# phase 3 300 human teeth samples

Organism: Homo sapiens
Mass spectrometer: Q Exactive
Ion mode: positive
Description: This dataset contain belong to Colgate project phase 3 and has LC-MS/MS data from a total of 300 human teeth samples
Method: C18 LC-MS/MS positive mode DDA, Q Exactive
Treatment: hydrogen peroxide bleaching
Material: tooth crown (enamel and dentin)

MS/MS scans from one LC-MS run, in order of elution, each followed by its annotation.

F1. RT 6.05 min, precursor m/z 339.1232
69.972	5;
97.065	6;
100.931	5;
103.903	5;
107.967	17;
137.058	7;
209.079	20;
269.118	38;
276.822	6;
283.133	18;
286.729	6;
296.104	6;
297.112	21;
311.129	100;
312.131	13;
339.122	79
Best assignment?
The ion is C20H19O5+. Estimated probability 0.97.
Peak formulas, by exact mass: 97.065: C6H9O+; 269.118: C17H17O3+ (C3H2O2 lost); 283.133: C18H19O3+ (C2O2 lost); 297.112: C18H17O4+ (C2H2O lost); 311.129: C19H19O4+ (CO lost); 339.122: C20H19O5+ (precursor)

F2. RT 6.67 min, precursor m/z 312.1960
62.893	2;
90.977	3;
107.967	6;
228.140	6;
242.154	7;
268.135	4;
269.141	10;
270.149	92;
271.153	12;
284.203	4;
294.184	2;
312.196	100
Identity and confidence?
Ion C20H26NO2+, likely [M+H]+ of C20H25NO2; structure open. Estimated probability 0.76.
Candidates for C20H25NO2 [M+H]+, with the chance of each: CC1=CC(=O)C(C(C)C)=CC1=Nc1cc(C(C)C)c(O)cc1C 0.23; Cc1cn2c3c4c(cc(O)c13)C(C)(C(C)C)CCC4(C)CC2=O 0.06; CC(C)C1=CC(=O)C2=C3NC(=O)C4=C3C(C)(CCC4)CCC12C (in silico) 0.03; something else 0.68
Peak formulas, by exact mass: 228.140: C15H18NO+ (C5H8O lost); 242.154: C16H20NO+ (C4H6O lost); 268.135: C17H18NO2+ (C3H8 lost); 269.141: C17H19NO2+•; 270.149: C17H20NO2+ (C3H6 lost); 284.203: C19H26NO+ (CO lost); 312.196: C20H26NO2+ (precursor)

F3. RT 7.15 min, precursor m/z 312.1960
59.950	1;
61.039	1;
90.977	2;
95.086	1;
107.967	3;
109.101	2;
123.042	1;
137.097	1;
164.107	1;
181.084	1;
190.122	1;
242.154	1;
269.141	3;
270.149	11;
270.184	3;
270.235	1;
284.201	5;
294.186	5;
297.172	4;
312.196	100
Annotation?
Ion C20H26NO2+, likely [M+H]+ of C20H25NO2; structure open. Estimated probability 0.87.
Candidates for C20H25NO2 [M+H]+, with the chance of each: CN(C)c1ccc(C=C2C(=O)C3CCC(C)(C2=O)C3(C)C)cc1 0.13; CC1=CC(=O)C(C(C)C)=CC1=Nc1cc(C(C)C)c(O)cc1C 0.11; something else 0.76
Peak formulas, by exact mass: 95.086: C7H11+; 109.101: C8H13+; 137.097: C9H13O+; 164.107: C10H14NO+; 190.122: C12H16NO+; 242.154: C16H20NO+ (C4H6O lost); 269.141: C17H19NO2+•; 270.149: C17H20NO2+ (C3H6 lost); 284.201: C19H26NO+ (CO lost); 294.186: C20H24NO+ (H2O lost); 297.172: C19H23NO2+•; 312.196: C20H26NO2+ (precursor)

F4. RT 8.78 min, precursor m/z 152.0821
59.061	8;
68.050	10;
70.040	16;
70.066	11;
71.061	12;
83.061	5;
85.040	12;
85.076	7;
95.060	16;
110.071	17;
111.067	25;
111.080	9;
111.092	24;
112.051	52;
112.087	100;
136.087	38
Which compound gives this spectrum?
The ion is C7H10N3O+. Estimated probability 0.93.
Peak formulas, by exact mass: 59.061: C2H7N2+ (C5H3NO lost); 68.050: C4H6N+ (C3H4N2O lost); 70.066: C4H8N+ (C3H2N2O lost); 71.061: C3H7N2+ (C4H3NO lost); 83.061: C4H7N2+ (C3H3NO lost); 85.040: C3H5N2O+ (C4H5N lost); 85.076: C4H9N2+ (C3HNO lost); 95.060: C5H7N2+ (C2H3NO lost); 110.071: C5H8N3+ (C2H2O lost); 112.051: C4H6N3O+ (C3H4 lost)
